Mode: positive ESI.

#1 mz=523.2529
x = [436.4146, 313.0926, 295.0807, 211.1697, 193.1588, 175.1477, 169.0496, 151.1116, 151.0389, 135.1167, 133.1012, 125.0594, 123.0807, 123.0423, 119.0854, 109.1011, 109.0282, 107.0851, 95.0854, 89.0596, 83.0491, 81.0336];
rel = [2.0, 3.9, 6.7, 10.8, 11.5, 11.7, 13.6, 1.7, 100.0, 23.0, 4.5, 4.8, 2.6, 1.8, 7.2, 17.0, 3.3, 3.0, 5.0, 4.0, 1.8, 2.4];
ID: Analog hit: a known compound | CC1=C(CCC(C)OC2OC(COC(=O)c3cc(O)c(O)c(O)c3)C(O)C(O)C2O)C(C)(C)CC(=O)C1 | [M+H]+ | delta -1.9793 | +CH2 -O. That gives C27H38O10 ([M+H]+). The link is tentative. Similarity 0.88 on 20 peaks. Retention 4.0 min.
Peak assignments: 313.0926 = C14H17O8+ | 295.0807 = C14H15O7+ | 211.1697 = C13H23O2+ | 193.1588 = C13H21O+ | 175.1477 = C13H19+ | 169.0496 = C8H9O4+ | 151.1116 = C10H15O+ | 151.0389 = C8H7O3+ | 135.1167 = C10H15+ | 133.1012 = C10H13+ | 125.0594 = C7H9O2+ | 123.0807 = C8H11O+ | 119.0854 = C9H11+ | 109.1011 = C8H13+ | 109.0282 = C6H5O2+ | 107.0851 = C8H11+ | 95.0854 = C7H11+ | 83.0491 = C5H7O+ | 81.0336 = C5H5O+

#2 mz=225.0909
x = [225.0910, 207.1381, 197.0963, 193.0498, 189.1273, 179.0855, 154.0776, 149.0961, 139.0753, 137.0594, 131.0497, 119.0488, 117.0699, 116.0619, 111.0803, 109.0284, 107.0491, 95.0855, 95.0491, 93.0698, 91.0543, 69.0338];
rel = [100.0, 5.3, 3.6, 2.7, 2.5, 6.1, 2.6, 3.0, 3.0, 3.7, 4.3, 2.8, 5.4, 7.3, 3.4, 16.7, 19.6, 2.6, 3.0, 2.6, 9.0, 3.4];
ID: The ion is C15H13O2+. Confidence 1.00. Retention 3.6 min.
Peak assignments: 225.0910 = precursor | 197.0963 = C14H13O+ (CO lost) | 179.0855 = C14H11+ (CH2O2 lost) | 154.0776 = C12H10+• | 137.0594 = C8H9O2+ (C7H4 lost) | 131.0497 = C9H7O+ (C6H6O lost) | 119.0488 = C8H7O+ (C7H6O lost) | 117.0699 = C9H9+ (C6H4O2 lost) | 116.0619 = C9H8+• | 109.0284 = C6H5O2+ (C9H8 lost) | 107.0491 = C7H7O+ (C8H6O lost) | 95.0491 = C6H7O+ (C9H6O lost) | 93.0698 = C7H9+ (C8H4O2 lost) | 91.0543 = C7H7+ (C8H6O2 lost) | 69.0338 = C4H5O+ (C11H8O lost)

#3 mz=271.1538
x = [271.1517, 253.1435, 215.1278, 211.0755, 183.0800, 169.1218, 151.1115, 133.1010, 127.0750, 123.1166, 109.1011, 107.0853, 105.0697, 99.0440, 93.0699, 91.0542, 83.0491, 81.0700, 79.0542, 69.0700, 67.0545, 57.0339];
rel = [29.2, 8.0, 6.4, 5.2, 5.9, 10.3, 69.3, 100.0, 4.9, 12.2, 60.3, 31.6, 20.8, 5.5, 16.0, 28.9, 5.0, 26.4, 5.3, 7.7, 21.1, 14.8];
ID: The ion is C14H23O5+. Confidence 0.99. Retention 3.8 min.
Peak assignments: 271.1517 = precursor | 253.1435 = C14H21O4+ (H2O lost) | 215.1278 = C11H19O4+ (C3H4O lost) | 183.0800 = C13H11O+ (CH12O4 lost) | 169.1218 = C10H17O2+ (C4H6O3 lost) | 151.1115 = C10H15O+ (C4H8O4 lost) | 133.1010 = C10H13+ (C4H10O5 lost) | 127.0750 = C7H11O2+ (C7H12O3 lost) | 123.1166 = C9H15+ (C5H8O5 lost) | 109.1011 = C8H13+ (C6H10O5 lost) | 107.0853 = C8H11+ (C6H12O5 lost) | 105.0697 = C8H9+ (C6H14O5 lost) | 99.0440 = C5H7O2+ (C9H16O3 lost) | 93.0699 = C7H9+ (C7H14O5 lost) | 91.0542 = C7H7+ (C7H16O5 lost) | 83.0491 = C5H7O+ (C9H16O4 lost) | 81.0700 = C6H9+ (C8H14O5 lost) | 79.0542 = C6H7+ (C8H16O5 lost) | 69.0700 = C5H9+ | 67.0545 = C5H7+ | 57.0339 = C3H5O+

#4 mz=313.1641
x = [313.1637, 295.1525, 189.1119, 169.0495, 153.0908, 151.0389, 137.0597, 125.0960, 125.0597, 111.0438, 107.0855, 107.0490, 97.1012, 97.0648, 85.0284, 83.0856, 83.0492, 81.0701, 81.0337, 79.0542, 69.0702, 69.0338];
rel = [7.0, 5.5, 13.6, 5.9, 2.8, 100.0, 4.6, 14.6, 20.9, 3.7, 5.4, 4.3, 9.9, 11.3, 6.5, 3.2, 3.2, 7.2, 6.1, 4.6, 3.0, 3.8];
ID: The ion is C16H25O6+. Confidence 0.98. Retention 3.9 min.
Peak assignments: 313.1637 = precursor | 189.1119 = C9H17O4+ (C7H8O2 lost) | 169.0495 = C8H9O4+ (C8H16O2 lost) | 151.0389 = C8H7O3+ (C8H18O3 lost) | 137.0597 = C8H9O2+ (C8H16O4 lost) | 125.0960 = C8H13O+ (C8H12O5 lost) | 125.0597 = C7H9O2+ (C9H16O4 lost) | 107.0855 = C8H11+ | 107.0490 = C7H7O+ | 97.1012 = C7H13+ | 97.0648 = C6H9O+ | 85.0284 = C4H5O2+ | 81.0701 = C6H9+ | 81.0337 = C5H5O+ | 79.0542 = C6H7+

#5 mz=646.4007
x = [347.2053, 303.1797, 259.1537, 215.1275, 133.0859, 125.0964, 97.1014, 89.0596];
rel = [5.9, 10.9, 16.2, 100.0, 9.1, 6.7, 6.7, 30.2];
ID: Likely formula C29H56O14 ([M+NH4]+, ion C29H60NO14+). Confidence 0.99. Retention 4.2 min.
Peak assignments: 347.2053 = C17H31O7+ | 303.1797 = C15H27O6+ | 259.1537 = C13H23O5+ | 215.1275 = C11H19O4+ | 133.0859 = C6H13O3+ | 125.0964 = C8H13O+ | 97.1014 = C7H13+ | 89.0596 = C4H9O2+
Chance of each structure for C29H56O14 [M+NH4]+: 16% O=C(O)CCCCCCCC(=O)OCCOCCOCCOCCOCCOCCOCCOCCOCCOCCO (in silico) | 84% something else

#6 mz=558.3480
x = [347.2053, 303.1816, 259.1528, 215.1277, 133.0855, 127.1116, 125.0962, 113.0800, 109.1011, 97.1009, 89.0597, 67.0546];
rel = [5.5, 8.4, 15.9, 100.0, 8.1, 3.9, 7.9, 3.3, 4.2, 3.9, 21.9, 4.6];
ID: Likely formula C25H48O12 ([M+NH4]+, ion C25H52NO12+). Confidence 0.98. Retention 4.1 min.
Peak assignments: 259.1528 = C13H23O5+ | 215.1277 = C11H19O4+ | 133.0855 = C6H13O3+ | 125.0962 = C8H13O+ | 109.1011 = C8H13+ | 89.0597 = C4H9O2+ | 67.0546 = C5H7+
Chance of each structure for C25H48O12 [M+NH4]+: 13% O=C(O)CCCCCCCC(=O)OCCOCCOCCOCCOCCOCCOCCOCCO (in silico) | 9% O=C(CCCCCCCC(=O)OCCOCCOCCOCCO)OCCOCCOCCOCCO (in silico) | 78% something else

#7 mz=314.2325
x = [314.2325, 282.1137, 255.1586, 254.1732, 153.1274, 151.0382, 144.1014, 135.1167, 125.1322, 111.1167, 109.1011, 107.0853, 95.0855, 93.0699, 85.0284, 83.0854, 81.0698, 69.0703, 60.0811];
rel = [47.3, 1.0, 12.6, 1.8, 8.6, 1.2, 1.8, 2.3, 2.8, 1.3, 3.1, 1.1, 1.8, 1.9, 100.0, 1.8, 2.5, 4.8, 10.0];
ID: [M+H]+ of CAR 10:1, C17H31NO4 (rule-based lipid annotation). Retention 4.2 min.
Peak assignments: 314.2325 = precursor | 255.1586 = C14H23O4+ (C3H9N lost) | 153.1274 = C10H17O+ (C7H15NO3 lost) | 85.0284 = C4H5O2+ | 69.0703 = C5H9+ | 60.0811 = C3H10N+

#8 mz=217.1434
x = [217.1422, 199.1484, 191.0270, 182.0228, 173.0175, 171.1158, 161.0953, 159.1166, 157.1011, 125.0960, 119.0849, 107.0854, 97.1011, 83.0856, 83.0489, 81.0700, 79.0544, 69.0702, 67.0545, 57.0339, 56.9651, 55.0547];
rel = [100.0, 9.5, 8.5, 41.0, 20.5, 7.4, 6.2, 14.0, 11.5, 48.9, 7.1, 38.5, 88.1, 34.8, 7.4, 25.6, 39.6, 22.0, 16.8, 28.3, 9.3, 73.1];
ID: The ion is C11H21O4+. Confidence 1.00. Retention 4.2 min.
Peak assignments: 217.1422 = precursor | 125.0960 = C8H13O+ (C3H8O3 lost) | 119.0849 = C9H11+ (C2H10O4 lost) | 107.0854 = C8H11+ (C3H10O4 lost) | 97.1011 = C7H13+ (C4H8O4 lost) | 83.0856 = C6H11+ (C5H10O4 lost) | 83.0489 = C5H7O+ (C6H14O3 lost) | 81.0700 = C6H9+ (C5H12O4 lost) | 79.0544 = C6H7+ (C5H14O4 lost) | 69.0702 = C5H9+ (C6H12O4 lost) | 67.0545 = C5H7+ (C6H14O4 lost) | 57.0339 = C3H5O+ (C8H16O3 lost) | 55.0547 = C4H7+ (C7H14O4 lost)

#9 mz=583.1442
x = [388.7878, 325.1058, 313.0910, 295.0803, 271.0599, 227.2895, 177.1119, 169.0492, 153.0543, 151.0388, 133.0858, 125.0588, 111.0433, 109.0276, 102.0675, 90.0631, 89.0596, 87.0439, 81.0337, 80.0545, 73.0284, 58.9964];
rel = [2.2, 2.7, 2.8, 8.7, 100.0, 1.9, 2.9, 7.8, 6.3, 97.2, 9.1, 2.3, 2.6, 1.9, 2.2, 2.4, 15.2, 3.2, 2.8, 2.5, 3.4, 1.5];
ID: The ion is C29H27O13+. Confidence 0.99. Retention 4.0 min.
Peak assignments: 295.0803 = C14H15O7+ | 271.0599 = C15H11O5+ | 169.0492 = C8H9O4+ | 153.0543 = C8H9O3+ | 151.0388 = C8H7O3+ | 133.0858 = C6H13O3+ | 89.0596 = C4H9O2+

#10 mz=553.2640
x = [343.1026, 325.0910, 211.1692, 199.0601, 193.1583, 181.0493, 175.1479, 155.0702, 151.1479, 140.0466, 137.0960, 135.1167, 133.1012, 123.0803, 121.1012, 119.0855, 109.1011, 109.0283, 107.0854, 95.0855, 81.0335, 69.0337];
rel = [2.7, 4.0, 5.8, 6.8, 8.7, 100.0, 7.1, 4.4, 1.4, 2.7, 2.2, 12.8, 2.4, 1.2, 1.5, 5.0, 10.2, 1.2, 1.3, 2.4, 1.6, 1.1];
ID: Level 3: related to the [M+H]+ ion of a known compound, CC1=C(CCC(C)OC2OC(COC(=O)c3cc(O)c(O)c(O)c3)C(O)C(O)C2O)C(C)(C)CC(=O)C1, with +C2H4 (+28.0313 Da). So [M+H]+ of C28H40O11. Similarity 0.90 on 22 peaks. Retention 3.9 min.
Peak assignments: 343.1026 = C15H19O9+ | 325.0910 = C15H17O8+ | 211.1692 = C13H23O2+ | 199.0601 = C9H11O5+ | 193.1583 = C13H21O+ | 181.0493 = C9H9O4+ | 175.1479 = C13H19+ | 155.0702 = C8H11O3+ | 151.1479 = C11H19+ | 137.0960 = C9H13O+ | 135.1167 = C10H15+ | 133.1012 = C10H13+ | 123.0803 = C8H11O+ | 121.1012 = C9H13+ | 119.0855 = C9H11+ | 109.1011 = C8H13+ | 109.0283 = C6H5O2+ | 107.0854 = C8H11+ | 95.0855 = C7H11+ | 81.0335 = C5H5O+

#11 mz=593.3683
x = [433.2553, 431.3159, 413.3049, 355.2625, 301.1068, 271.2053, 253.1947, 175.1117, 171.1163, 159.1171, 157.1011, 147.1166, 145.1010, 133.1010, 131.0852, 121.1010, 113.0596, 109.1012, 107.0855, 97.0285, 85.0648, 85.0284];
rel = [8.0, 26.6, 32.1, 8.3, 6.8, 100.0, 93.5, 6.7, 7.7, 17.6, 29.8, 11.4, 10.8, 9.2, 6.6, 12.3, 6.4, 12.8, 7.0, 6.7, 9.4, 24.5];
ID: The ion is C33H53O9+. Confidence 1.00. Retention 4.1 min.
Peak assignments: 431.3159 = C27H43O4+ (C6H10O5 lost) | 413.3049 = C27H41O3+ (C6H12O6 lost) | 355.2625 = C24H35O2+ | 301.1068 = C17H17O5+ | 271.2053 = C19H27O+ | 253.1947 = C19H25+ | 175.1117 = C12H15O+ | 171.1163 = C13H15+ | 159.1171 = C12H15+ | 157.1011 = C12H13+ | 147.1166 = C11H15+ | 145.1010 = C11H13+ | 133.1010 = C10H13+ | 131.0852 = C10H11+ | 121.1010 = C9H13+ | 113.0596 = C6H9O2+ | 109.1012 = C8H13+ | 107.0855 = C8H11+ | 97.0285 = C5H5O2+ | 85.0648 = C5H9O+ | 85.0284 = C4H5O2+

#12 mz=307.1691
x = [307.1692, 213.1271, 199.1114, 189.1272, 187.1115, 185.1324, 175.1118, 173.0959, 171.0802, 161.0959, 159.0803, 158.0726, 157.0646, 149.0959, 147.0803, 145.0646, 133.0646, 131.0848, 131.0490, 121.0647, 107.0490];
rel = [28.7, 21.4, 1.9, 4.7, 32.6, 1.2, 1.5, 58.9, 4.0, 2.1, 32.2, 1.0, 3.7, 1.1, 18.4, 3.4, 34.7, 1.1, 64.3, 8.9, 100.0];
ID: The ion is C21H23O2+. Confidence 0.98. Retention 3.8 min.
Peak assignments: 307.1692 = precursor | 213.1271 = C15H17O+ (C6H6O lost) | 189.1272 = C13H17O+ (C8H6O lost) | 187.1115 = C13H15O+ (C8H8O lost) | 173.0959 = C12H13O+ (C9H10O lost) | 171.0802 = C12H11O+ (C9H12O lost) | 159.0803 = C11H11O+ (C10H12O lost) | 147.0803 = C10H11O+ (C11H12O lost) | 133.0646 = C9H9O+ (C12H14O lost) | 131.0490 = C9H7O+ (C12H16O lost) | 121.0647 = C8H9O+ (C13H14O lost) | 107.0490 = C7H7O+

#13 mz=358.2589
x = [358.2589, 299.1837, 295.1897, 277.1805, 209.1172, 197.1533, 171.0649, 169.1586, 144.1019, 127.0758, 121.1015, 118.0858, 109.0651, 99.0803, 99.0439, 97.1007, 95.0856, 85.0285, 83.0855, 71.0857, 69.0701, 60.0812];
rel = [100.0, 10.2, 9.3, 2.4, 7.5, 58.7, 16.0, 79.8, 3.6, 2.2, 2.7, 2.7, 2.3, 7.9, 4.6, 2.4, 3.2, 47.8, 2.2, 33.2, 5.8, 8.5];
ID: Level 3: CAR 12:1;O | C19H35NO5 | [M+H]+. Retention 4.0 min.
Peak assignments: 358.2589 = precursor | 295.1897 = C17H27O4+ (C2H9NO lost) | 197.1533 = C12H21O2+ (C7H15NO3 lost) | 171.0649 = C8H11O4+ (C11H25NO lost) | 169.1586 = C11H21O+ (C8H15NO4 lost) | 144.1019 = C7H14NO2+ | 99.0803 = C6H11O+ | 99.0439 = C5H7O2+ | 85.0285 = C4H5O2+ | 71.0857 = C5H11+ | 69.0701 = C5H9+ | 60.0812 = C3H10N+

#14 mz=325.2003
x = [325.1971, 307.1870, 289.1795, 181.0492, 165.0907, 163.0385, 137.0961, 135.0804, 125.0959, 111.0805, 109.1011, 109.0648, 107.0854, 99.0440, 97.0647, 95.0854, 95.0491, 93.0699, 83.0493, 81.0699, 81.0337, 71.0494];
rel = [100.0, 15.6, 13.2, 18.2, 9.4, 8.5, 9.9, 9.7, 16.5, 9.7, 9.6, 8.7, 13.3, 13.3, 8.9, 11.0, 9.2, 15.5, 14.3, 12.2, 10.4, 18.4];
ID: Unknown. Retention 4.0 min.

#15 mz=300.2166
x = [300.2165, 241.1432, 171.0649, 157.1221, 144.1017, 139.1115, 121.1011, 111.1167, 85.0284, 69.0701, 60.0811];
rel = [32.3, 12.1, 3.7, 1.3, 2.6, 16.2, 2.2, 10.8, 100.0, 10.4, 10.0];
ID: [M+H]+ of CAR 9:1, C16H29NO4 (rule-based lipid annotation). Retention 3.8 min.
Peak assignments: 300.2165 = precursor | 241.1432 = C13H21O4+ (C3H9N lost) | 139.1115 = C9H15O+ (C7H15NO3 lost) | 111.1167 = C8H15+ (C8H15NO4 lost) | 85.0284 = C4H5O2+ | 69.0701 = C5H9+ | 60.0811 = C3H10N+

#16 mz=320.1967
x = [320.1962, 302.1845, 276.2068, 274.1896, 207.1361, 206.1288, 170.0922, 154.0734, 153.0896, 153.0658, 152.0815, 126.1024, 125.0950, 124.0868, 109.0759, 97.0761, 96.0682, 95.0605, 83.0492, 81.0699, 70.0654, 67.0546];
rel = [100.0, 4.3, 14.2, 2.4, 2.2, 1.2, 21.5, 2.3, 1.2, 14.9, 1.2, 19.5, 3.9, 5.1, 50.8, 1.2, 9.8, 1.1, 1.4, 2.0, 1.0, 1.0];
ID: Likely formula C17H25N3O3 ([M+H]+, ion C17H26N3O3+). Class: Carboxylic acids and derivatives. Confidence 0.83. Retention 3.6 min.
Peak assignments: 320.1962 = precursor | 276.2068 = C16H26N3O+ (CO2 lost) | 170.0922 = C7H12N3O2+ (C10H14O lost) | 153.0658 = C7H9N2O2+ (C10H17NO lost) | 126.1024 = C6H12N3+ (C11H14O3 lost) | 124.0868 = C6H10N3+ (C11H16O3 lost) | 109.0759 = C6H9N2+

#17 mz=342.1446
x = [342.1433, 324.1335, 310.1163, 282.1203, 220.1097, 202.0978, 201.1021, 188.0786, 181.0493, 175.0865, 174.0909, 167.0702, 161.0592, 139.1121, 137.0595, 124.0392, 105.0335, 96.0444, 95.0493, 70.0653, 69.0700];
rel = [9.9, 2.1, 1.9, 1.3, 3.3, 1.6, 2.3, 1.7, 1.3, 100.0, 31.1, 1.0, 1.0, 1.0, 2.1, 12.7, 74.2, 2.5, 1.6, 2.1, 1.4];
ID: Ion formula probably C18H20N3O4+. Confidence 0.66. Retention 3.6 min.
Peak assignments: 342.1433 = precursor | 175.0865 = C10H11N2O+ (C8H9NO3 lost) | 174.0909 = C11H12NO+ (C7H8N2O3 lost) | 124.0392 = C6H6NO2+ | 105.0335 = C7H5O+

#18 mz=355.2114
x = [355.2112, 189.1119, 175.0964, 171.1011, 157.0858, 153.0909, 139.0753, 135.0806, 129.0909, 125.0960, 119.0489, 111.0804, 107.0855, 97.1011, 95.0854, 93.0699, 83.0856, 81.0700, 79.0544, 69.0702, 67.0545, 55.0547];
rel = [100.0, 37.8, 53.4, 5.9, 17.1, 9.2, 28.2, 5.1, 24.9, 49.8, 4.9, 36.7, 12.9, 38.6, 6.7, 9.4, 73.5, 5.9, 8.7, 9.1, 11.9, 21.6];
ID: Ion formula probably C19H31O6+. Confidence 0.88. Retention 4.2 min.
Peak assignments: 355.2112 = precursor | 189.1119 = C9H17O4+ (C10H14O2 lost) | 175.0964 = C8H15O4+ (C11H16O2 lost) | 171.1011 = C9H15O3+ (C10H16O3 lost) | 157.0858 = C8H13O3+ (C11H18O3 lost) | 153.0909 = C9H13O2+ | 139.0753 = C8H11O2+ | 135.0806 = C9H11O+ | 129.0909 = C7H13O2+ | 125.0960 = C8H13O+ | 119.0489 = C8H7O+ | 111.0804 = C7H11O+ | 107.0855 = C8H11+ | 97.1011 = C7H13+ | 95.0854 = C7H11+ | 93.0699 = C7H9+ | 83.0856 = C6H11+ | 81.0700 = C6H9+ | 79.0544 = C6H7+ | 69.0702 = C5H9+ | 67.0545 = C5H7+ | 55.0547 = C4H7+

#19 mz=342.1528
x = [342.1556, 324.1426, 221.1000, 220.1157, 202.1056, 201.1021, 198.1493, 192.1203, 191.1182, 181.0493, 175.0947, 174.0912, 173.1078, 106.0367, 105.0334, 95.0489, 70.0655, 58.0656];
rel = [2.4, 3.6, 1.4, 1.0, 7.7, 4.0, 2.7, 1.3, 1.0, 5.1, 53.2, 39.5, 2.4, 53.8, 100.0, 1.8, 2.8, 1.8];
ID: Unassigned. Retention 3.8 min.

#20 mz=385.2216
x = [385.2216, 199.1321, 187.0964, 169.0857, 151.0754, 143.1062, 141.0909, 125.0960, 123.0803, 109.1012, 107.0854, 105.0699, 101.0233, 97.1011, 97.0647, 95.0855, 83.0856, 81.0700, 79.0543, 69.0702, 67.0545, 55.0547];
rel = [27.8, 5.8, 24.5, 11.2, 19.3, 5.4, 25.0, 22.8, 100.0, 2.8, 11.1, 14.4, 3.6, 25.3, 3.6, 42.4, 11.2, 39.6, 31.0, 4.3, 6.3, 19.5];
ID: Ion formula probably C20H33O7+. Another ion of the same compound would help confirm this. Confidence 0.74. Retention 4.1 min.
Peak assignments: 385.2216 = precursor | 199.1321 = C11H19O3+ (C9H14O4 lost) | 187.0964 = C9H15O4+ (C11H18O3 lost) | 169.0857 = C9H13O3+ | 151.0754 = C9H11O2+ | 143.1062 = C8H15O2+ | 141.0909 = C8H13O2+ | 125.0960 = C8H13O+ | 123.0803 = C8H11O+ | 107.0854 = C8H11+ | 105.0699 = C8H9+ | 97.1011 = C7H13+ | 95.0855 = C7H11+ | 83.0856 = C6H11+ | 81.0700 = C6H9+ | 79.0543 = C6H7+ | 69.0702 = C5H9+ | 67.0545 = C5H7+ | 55.0547 = C4H7+

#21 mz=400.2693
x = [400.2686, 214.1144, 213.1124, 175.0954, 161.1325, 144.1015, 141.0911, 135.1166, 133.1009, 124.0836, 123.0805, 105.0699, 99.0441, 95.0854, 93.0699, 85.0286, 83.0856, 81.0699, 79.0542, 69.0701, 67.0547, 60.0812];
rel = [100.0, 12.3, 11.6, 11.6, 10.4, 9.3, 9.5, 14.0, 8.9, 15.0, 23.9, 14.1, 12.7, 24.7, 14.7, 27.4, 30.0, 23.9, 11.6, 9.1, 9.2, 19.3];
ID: acylcarnitine; CAR 14:2;O2; C21H37NO6; [M+H]+. Retention 4.1 min.
Peak assignments: 400.2686 = precursor | 213.1124 = C11H17O4+ (C10H21NO2 lost) | 175.0954 = C8H15O4+ | 161.1325 = C12H17+ | 144.1015 = C7H14NO2+ | 141.0911 = C8H13O2+ | 135.1166 = C10H15+ | 133.1009 = C10H13+ | 123.0805 = C8H11O+ | 105.0699 = C8H9+ | 99.0441 = C5H7O2+ | 95.0854 = C7H11+ | 93.0699 = C7H9+ | 85.0286 = C4H5O2+ | 83.0856 = C6H11+ | 81.0699 = C6H9+ | 79.0542 = C6H7+ | 69.0701 = C5H9+ | 67.0547 = C5H7+ | 60.0812 = C3H10N+

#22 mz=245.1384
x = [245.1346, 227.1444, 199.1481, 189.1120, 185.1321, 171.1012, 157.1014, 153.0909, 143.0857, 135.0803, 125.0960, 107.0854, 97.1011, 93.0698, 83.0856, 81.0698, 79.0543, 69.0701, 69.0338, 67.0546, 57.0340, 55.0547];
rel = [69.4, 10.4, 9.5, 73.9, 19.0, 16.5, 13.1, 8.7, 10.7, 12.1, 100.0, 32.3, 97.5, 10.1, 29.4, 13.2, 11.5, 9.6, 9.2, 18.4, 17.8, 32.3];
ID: Not annotated. Retention 4.0 min.

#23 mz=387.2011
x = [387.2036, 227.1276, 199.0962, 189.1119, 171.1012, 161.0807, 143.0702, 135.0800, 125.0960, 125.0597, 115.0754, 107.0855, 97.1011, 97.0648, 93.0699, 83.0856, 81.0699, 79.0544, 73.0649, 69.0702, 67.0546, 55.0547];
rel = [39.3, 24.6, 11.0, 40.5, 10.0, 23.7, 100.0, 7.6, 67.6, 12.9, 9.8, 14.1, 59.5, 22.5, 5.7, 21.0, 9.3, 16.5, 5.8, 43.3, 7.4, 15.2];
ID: The ion is C19H31O8+. Confidence 0.96. Retention 4.2 min.
Peak assignments: 387.2036 = precursor | 227.1276 = C12H19O4+ (C7H12O4 lost) | 199.0962 = C10H15O4+ (C9H16O4 lost) | 189.1119 = C9H17O4+ (C10H14O4 lost) | 171.1012 = C9H15O3+ | 161.0807 = C7H13O4+ | 143.0702 = C7H11O3+ | 135.0800 = C9H11O+ | 125.0960 = C8H13O+ | 125.0597 = C7H9O2+ | 115.0754 = C6H11O2+ | 107.0855 = C8H11+ | 97.1011 = C7H13+ | 97.0648 = C6H9O+ | 93.0699 = C7H9+ | 83.0856 = C6H11+ | 81.0699 = C6H9+ | 79.0544 = C6H7+ | 73.0649 = C4H9O+ | 69.0702 = C5H9+ | 67.0546 = C5H7+ | 55.0547 = C4H7+

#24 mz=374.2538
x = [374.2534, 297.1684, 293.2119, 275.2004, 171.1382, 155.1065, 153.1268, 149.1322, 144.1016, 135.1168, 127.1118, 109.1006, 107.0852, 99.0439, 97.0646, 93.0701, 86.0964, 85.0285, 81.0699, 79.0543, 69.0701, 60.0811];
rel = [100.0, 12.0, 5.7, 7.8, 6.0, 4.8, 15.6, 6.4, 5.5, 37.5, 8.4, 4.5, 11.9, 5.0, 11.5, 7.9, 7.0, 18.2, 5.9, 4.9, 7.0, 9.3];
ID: Fragments are those of a acylcarnitine. Mass fits CAR 12:1;O2, C19H35NO6, as [M+H]+. Retention 3.6 min.
Peak assignments: 374.2534 = precursor | 275.2004 = C18H27O2+ (CH9NO4 lost) | 171.1382 = C10H19O2+ | 155.1065 = C9H15O2+ | 153.1268 = C10H17O+ | 149.1322 = C11H17+ | 144.1016 = C7H14NO2+ | 135.1168 = C10H15+ | 127.1118 = C8H15O+ | 109.1006 = C8H13+ | 107.0852 = C8H11+ | 99.0439 = C5H7O2+ | 97.0646 = C6H9O+ | 93.0701 = C7H9+ | 86.0964 = C5H12N+ | 85.0285 = C4H5O2+ | 81.0699 = C6H9+ | 79.0543 = C6H7+ | 69.0701 = C5H9+ | 60.0811 = C3H10N+

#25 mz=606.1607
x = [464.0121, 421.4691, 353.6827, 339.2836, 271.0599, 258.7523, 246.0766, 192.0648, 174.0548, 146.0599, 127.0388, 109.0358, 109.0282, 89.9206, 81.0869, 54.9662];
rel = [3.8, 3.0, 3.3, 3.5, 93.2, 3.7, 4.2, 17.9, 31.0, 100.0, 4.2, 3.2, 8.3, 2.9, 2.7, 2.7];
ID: Unknown. Retention 4.0 min.

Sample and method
Source given for the study: environmental samples
MS platform: Q Exactive
Method: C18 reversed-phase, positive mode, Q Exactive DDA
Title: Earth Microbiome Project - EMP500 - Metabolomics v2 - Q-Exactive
